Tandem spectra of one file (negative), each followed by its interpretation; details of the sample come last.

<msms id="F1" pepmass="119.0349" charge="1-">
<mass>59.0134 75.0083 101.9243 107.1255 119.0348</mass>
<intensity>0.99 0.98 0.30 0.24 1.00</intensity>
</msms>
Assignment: The ion is C4H7O4-.
Peak formulas, by exact mass: 119.0348 C4H7O4- precursor; 75.0083 C2H3O3-; 59.0134 C2H3O2-

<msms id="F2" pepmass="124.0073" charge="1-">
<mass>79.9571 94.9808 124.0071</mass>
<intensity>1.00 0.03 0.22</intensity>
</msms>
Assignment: Likely formula C2H7NO3S ([M-H]-, ion C2H6NO3S-).
Chance of each structure for C2H7NO3S [M-H]-: 0.27 Taurine, NCCS(=O)(=O)O; 0.73 none of these

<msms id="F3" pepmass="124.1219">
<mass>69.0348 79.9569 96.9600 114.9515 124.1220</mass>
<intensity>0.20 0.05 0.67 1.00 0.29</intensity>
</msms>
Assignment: No confident match or formula.

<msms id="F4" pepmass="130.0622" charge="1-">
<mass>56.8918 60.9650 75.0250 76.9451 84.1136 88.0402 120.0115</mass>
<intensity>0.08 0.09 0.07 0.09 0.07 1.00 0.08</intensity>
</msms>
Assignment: Likely formula C4H9N3O2 ([M-H]-, ion C4H8N3O2-). Class: Carboxylic acids and derivatives.
Peak formulas, by exact mass: 88.0402 C3H6NO2-
Chance of each structure for C4H9N3O2 [M-H]-: 0.47 Creatine, CN(CC(=O)O)C(=N)N; 0.03 3-Guanidinopropionic acid, NC(N)=NCCC(=O)O; 0.50 none of these

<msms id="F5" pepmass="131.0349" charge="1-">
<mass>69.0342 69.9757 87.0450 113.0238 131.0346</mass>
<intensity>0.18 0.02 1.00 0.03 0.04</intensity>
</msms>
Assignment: Likely formula C5H8O4 ([M-H]-, ion C5H7O4-).
Peak formulas, by exact mass: 131.0346 C5H7O4- precursor; 87.0450 C4H7O2-; 69.0342 C4H5O-
Chance of each structure for C5H8O4 [M-H]-: 0.14 2-hydroxy-2-methyl-3-oxobutanoic acid, CC(=O)C(C)(O)C(=O)O; 0.09 Glutaric acid, O=C(O)CCCC(=O)O; 0.07 Methylsuccinic acid, CC(CC(=O)O)C(=O)O; 0.06 Dimethylmalonic acid, CC(C)(C(=O)O)C(=O)O; 0.64 none of these

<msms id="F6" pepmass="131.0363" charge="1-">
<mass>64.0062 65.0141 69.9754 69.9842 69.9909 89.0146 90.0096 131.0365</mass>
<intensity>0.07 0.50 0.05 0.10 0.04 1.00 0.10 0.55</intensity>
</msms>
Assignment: The ion is C6H3N4-. Class: Organonitrogen compounds.
Peak formulas, by exact mass: 131.0365 C6H3N4- precursor; 90.0096 C4N3-; 65.0141 C3HN2-

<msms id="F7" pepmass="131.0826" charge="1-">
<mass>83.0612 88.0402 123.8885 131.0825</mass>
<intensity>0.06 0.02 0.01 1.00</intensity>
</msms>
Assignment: Likely formula C5H12N2O2 ([M-H]-, ion C5H11N2O2-).
Peak formulas, by exact mass: 131.0825 C5H11N2O2- precursor; 88.0402 C3H6NO2-; 83.0612 C4H7N2-
Chance of each structure for C5H12N2O2 [M-H]-: 0.34 Ornithine, NCCCC(N)C(=O)O; 0.66 none of these

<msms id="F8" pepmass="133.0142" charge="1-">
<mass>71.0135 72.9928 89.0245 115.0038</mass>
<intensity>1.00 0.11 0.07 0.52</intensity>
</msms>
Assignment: The ion is C4H5O5-. Class: Hydroxy acids and derivatives.
Peak formulas, by exact mass: 115.0038 C4H3O4-; 89.0245 C3H5O3-; 72.9928 C2HO3-; 71.0135 C3H3O2-

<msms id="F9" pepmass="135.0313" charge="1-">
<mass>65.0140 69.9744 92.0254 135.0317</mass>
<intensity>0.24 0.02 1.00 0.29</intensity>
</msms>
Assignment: Likely formula C5H4N4O ([M-H]-, ion C5H3N4O-). Class: Imidazopyrimidines.
Peak formulas, by exact mass: 135.0317 C5H3N4O- precursor; 92.0254 C4H2N3-; 65.0140 C3HN2-
Chance of each structure for C5H4N4O [M-H]-: 0.26 Hypoxanthine, Oc1ncnc2nc[nH]c12; 0.16 Allopurinol, Oc1ncnc2n[nH]cc12; 0.05 2-Hydroxypurine, O=c1ncc2[nH]cnc2[nH]1; 0.53 none of these

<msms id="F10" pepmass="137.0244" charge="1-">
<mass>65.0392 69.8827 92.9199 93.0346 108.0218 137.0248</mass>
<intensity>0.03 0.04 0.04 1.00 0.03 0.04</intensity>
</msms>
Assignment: Likely formula C7H6O3 ([M-H]-, ion C7H5O3-).
Peak formulas, by exact mass: 137.0248 C7H5O3- precursor; 93.0346 C6H5O-
Chance of each structure for C7H6O3 [M-H]-: 0.49 Salicylic acid, O=C(O)c1ccccc1O; 0.18 4-Hydroxybenzoic acid, O=C(O)c1ccc(O)cc1; 0.33 none of these

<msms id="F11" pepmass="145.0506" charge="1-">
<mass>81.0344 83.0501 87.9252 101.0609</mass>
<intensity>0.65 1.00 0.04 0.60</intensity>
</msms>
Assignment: The ion is C6H9O4-. Class: Fatty Acyls.
Peak formulas, by exact mass: 101.0609 C5H9O2-; 83.0501 C5H7O-; 81.0344 C5H5O-

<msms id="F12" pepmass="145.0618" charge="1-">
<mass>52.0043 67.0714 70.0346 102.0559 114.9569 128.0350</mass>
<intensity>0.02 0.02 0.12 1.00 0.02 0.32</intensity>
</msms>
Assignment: Likely formula C5H10N2O3 ([M-H]-, ion C5H9N2O3-).
Peak formulas, by exact mass: 128.0350 C5H6NO3-; 102.0559 C4H8NO2-

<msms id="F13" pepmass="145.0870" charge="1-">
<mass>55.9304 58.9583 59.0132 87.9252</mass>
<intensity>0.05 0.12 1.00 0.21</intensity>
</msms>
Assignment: Likely formula C7H14O3 ([M-H]-, ion C7H13O3-).
Peak formulas, by exact mass: 59.0132 C2H3O2-

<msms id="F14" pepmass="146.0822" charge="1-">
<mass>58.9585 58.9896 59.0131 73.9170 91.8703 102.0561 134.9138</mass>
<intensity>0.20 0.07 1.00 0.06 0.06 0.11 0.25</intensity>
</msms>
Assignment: Likely formula C6H13NO3 ([M-H]-, ion C6H12NO3-).
Peak formulas, by exact mass: 102.0561 C4H8NO2-; 59.0131 C2H3O2-

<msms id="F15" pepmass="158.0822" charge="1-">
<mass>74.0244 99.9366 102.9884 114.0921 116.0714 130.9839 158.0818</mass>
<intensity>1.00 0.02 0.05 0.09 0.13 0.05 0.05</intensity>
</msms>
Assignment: Likely formula C7H13NO3 ([M-H]-, ion C7H12NO3-). Class: Carboxylic acids and derivatives.
Peak formulas, by exact mass: 158.0818 C7H12NO3- precursor; 116.0714 C5H10NO2-; 114.0921 C6H12NO-; 74.0244 C2H4NO2-
Chance of each structure for C7H13NO3 [M-H]-: 0.08 Isovalerylglycine, CC(C)CC(=O)NCC(=O)O; 0.07 Gly-C5:0, CCCCC(=O)NCC(=O)O; 0.05 2-methylbutyrylglycine, CCC(C)C(=O)NCC(=O)O; 0.80 none of these

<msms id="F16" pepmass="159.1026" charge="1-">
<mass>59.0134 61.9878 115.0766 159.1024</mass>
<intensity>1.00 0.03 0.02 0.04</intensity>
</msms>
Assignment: The ion is C8H15O3-.
Peak formulas, by exact mass: 159.1024 C8H15O3- precursor; 59.0134 C2H3O2-

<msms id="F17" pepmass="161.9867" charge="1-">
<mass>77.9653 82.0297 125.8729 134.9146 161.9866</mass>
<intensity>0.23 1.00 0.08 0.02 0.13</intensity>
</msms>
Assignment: Likely formula C4H5NO4S ([M-H]-, ion C4H4NO4S-).
Peak formulas, by exact mass: 161.9866 C4H4NO4S- precursor; 82.0297 C4H4NO-
Chance of each structure for C4H5NO4S [M-H]-: 0.22 Acesulfame, CC1=CC(=O)NS(=O)(=O)O1; 0.78 none of these

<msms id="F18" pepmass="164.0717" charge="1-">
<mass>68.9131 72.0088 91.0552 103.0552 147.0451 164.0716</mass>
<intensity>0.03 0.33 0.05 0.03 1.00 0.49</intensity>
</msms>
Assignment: Best structure, with high confidence: Phenylalanine, NC(Cc1ccccc1)C(=O)O (C9H11NO2, [M-H]-). Class: Carboxylic acids and derivatives.
Peak formulas, by exact mass: 164.0716 C9H10NO2- precursor; 147.0451 C9H7O2-; 91.0552 C7H7-; 72.0088 C2H2NO2-
Chance of each structure for C9H11NO2 [M-H]-: 0.97 Phenylalanine, NC(Cc1ccccc1)C(=O)O; 0.03 none of these

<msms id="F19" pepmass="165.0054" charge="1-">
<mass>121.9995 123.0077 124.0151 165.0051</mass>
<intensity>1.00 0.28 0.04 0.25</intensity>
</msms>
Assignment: Likely formula C5H2N4O3 ([M-H]-, ion C5HN4O3-).
Peak formulas, by exact mass: 165.0051 C5HN4O3- precursor; 123.0077 C4HN3O2-•; 121.9995 C4N3O2-
Chance of each structure for C5H2N4O3 [M-H]-: 0.22 2,6-dihydroxy-7,9-dihydro-8H-purin-8-one, O=C1N=c2nc(O)nc(O)c2=N1; 0.03 4-isocyanato-3-nitropyridazine, O=C=Nc1ccnnc1[N+](=O)[O-]; 0.75 none of these

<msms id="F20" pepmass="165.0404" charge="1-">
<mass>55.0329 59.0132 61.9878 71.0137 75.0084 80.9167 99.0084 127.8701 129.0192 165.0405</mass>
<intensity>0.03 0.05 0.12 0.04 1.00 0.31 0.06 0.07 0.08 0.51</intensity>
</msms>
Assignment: The ion is C5H9O6-. Class: Organooxygen compounds.
Peak formulas, by exact mass: 165.0405 C5H9O6- precursor; 129.0192 C5H5O4-; 99.0084 C4H3O3-; 75.0084 C2H3O3-; 59.0132 C2H3O2-

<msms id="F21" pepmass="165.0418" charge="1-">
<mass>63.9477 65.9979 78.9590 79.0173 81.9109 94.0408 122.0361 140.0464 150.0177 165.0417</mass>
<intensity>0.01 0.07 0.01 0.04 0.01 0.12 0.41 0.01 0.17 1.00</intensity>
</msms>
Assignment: Likely formula C6H6N4O2 ([M-H]-, ion C6H5N4O2-).
Peak formulas, by exact mass: 165.0417 C6H5N4O2- precursor; 122.0361 C5H4N3O-; 94.0408 C4H4N3-; 79.0173 C3HN3-•; 65.9979 C3NO-
Chance of each structure for C6H6N4O2 [M-H]-: 0.39 3-Methylxanthine, Cn1c(=O)[nH]c(=O)c2[nH]cnc21; 0.06 7-methylxanthine, Cn1cnc2nc(O)nc(O)c21; 0.06 4-methyl-1H-pyrazolo[4,5-d]pyrimidine-5,7-dione, Cn1c(=O)[nH]c(=O)c2[nH]ncc21; 0.05 3-methyl-7,9-dihydropurine-6,8-dione, Cn1cnc(=O)c2[nH]c(=O)[nH]c21; 0.44 none of these

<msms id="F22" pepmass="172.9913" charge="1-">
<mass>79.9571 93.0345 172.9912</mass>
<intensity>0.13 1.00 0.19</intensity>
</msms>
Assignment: Best structure, with high confidence: Phenylsulfate, O=S(=O)(O)Oc1ccccc1 (C6H6O4S, [M-H]-). Class: Organic sulfuric acids and derivatives.
Peak formulas, by exact mass: 172.9912 C6H5O4S- precursor; 93.0345 C6H5O-
Chance of each structure for C6H6O4S [M-H]-: 0.94 Phenylsulfate, O=S(=O)(O)Oc1ccccc1; 0.06 none of these

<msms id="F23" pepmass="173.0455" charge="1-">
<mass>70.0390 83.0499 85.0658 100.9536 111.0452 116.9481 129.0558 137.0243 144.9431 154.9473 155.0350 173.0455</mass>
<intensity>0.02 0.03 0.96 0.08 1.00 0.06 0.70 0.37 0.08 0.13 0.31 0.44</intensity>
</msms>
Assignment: Likely formula C7H10O5 ([M-H]-, ion C7H9O5-).
Peak formulas, by exact mass: 173.0455 C7H9O5- precursor; 155.0350 C7H7O4-; 137.0243 C7H5O3-; 129.0558 C6H9O3-; 111.0452 C6H7O2-; 85.0658 C5H9O-
Chance of each structure for C7H10O5 [M-H]-: 0.34 4-oxoheptanedioic acid, O=C(O)CCC(=O)CCC(=O)O; 0.09 2-Oxoheptanedioic acid, O=C(O)CCCCC(=O)C(=O)O; 0.07 O=CC(CCC(=O)O)CC(=O)O (in silico); 0.03 2-(3-oxopropyl)butanedioic acid, O=CCCC(CC(=O)O)C(=O)O; 0.47 none of these

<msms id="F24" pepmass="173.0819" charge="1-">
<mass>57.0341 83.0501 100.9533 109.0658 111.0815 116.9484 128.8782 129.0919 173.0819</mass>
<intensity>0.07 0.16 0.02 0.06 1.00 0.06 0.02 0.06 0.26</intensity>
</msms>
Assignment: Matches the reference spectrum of Suberic acid. Formula C8H14O4, ion [M-H]-, structure O=C(O)CCCCCCC(=O)O. Lipid shorthand: FA 8:1;O2. The isomer Diethyl succinate (CCOC(=O)CCC(=O)OCC) fits about as well. (Lipids and lipid-like molecules > Fatty Acyls).
Peak formulas, by exact mass: 173.0819 C8H13O4- precursor; 129.0919 C7H13O2-; 111.0815 C7H11O-; 109.0658 C7H9O-; 83.0501 C5H7O-; 57.0341 C3H5O-

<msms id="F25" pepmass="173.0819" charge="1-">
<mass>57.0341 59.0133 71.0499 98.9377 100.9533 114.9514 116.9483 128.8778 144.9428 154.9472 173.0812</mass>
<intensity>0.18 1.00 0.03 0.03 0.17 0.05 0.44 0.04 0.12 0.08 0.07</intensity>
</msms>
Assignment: The ion is C8H13O4-.
Peak formulas, by exact mass: 173.0812 C8H13O4- precursor; 59.0133 C2H3O2-; 57.0341 C3H5O-

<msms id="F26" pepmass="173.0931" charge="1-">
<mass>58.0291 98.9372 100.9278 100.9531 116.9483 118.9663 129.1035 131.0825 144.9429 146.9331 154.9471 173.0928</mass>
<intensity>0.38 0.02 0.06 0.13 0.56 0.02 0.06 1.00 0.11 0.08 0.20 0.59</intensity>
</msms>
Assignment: Likely formula C7H14N2O3 ([M-H]-, ion C7H13N2O3-). Class: Carboxylic acids and derivatives.
Peak formulas, by exact mass: 173.0928 C7H13N2O3- precursor; 131.0825 C5H11N2O2-; 129.1035 C6H13N2O-; 58.0291 C2H4NO-
Chance of each structure for C7H14N2O3 [M-H]-: 0.14 N-Alpha-Acetyl-Ornithine, CC(=O)NC(CCCN)C(=O)O; 0.86 none of these

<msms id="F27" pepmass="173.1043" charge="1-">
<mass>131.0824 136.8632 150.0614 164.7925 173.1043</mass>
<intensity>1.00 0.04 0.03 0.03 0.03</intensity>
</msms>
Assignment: Likely formula C6H14N4O2 ([M-H]-, ion C6H13N4O2-). Class: Carboxylic acids and derivatives.
Peak formulas, by exact mass: 173.1043 C6H13N4O2- precursor; 131.0824 C5H11N2O2-
Chance of each structure for C6H14N4O2 [M-H]-: 0.48 Arginine, NC(N)=NCCCC(N)C(=O)O; 0.52 none of these

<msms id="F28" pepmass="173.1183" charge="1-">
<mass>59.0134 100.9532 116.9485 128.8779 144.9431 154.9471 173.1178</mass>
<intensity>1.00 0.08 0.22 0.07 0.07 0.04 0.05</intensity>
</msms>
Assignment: The ion is C9H17O3-.
Peak formulas, by exact mass: 173.1178 C9H17O3- precursor; 59.0134 C2H3O2-

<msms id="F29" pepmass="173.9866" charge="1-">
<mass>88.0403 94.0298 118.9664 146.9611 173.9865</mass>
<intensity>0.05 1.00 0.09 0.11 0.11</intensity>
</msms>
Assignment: Likely formula C5H5NO4S ([M-H]-, ion C5H4NO4S-).
Peak formulas, by exact mass: 173.9865 C5H4NO4S- precursor; 94.0298 C5H4NO-

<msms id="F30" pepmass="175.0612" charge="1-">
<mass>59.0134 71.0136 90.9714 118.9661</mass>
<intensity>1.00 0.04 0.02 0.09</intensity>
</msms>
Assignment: Likely formula C7H12O5 ([M-H]-, ion C7H11O5-).
Peak formulas, by exact mass: 59.0134 C2H3O2-

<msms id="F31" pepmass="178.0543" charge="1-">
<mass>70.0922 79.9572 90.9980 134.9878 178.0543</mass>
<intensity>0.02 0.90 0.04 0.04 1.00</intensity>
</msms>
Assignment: Likely formula C6H13NO3S ([M-H]-, ion C6H12NO3S-).
Chance of each structure for C6H13NO3S [M-H]-: 0.14 Cyclamate, O=S(=O)(O)NC1CCCCC1; 0.86 none of these

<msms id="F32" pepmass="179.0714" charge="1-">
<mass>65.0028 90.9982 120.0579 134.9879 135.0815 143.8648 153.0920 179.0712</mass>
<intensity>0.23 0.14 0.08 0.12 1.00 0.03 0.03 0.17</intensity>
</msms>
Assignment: Likely formula C10H12O3 ([M-H]-, ion C10H11O3-).
Peak formulas, by exact mass: 179.0712 C10H11O3- precursor; 135.0815 C9H11O-; 65.0028 C4HO-

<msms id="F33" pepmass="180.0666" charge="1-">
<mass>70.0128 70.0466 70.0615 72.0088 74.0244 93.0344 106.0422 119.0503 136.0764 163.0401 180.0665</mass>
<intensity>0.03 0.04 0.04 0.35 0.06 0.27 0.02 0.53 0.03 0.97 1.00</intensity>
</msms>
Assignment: Tyrosine, C9H11NO3, [M-H]-, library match (level 2). SMILES NC(Cc1ccc(O)cc1)C(=O)O. (Carboxylic acids and derivatives).
Peak formulas, by exact mass: 180.0665 C9H10NO3- precursor; 163.0401 C9H7O3-; 136.0764 C8H10NO-; 119.0503 C8H7O-; 93.0344 C6H5O-; 74.0244 C2H4NO2- glycinate; 72.0088 C2H2NO2-
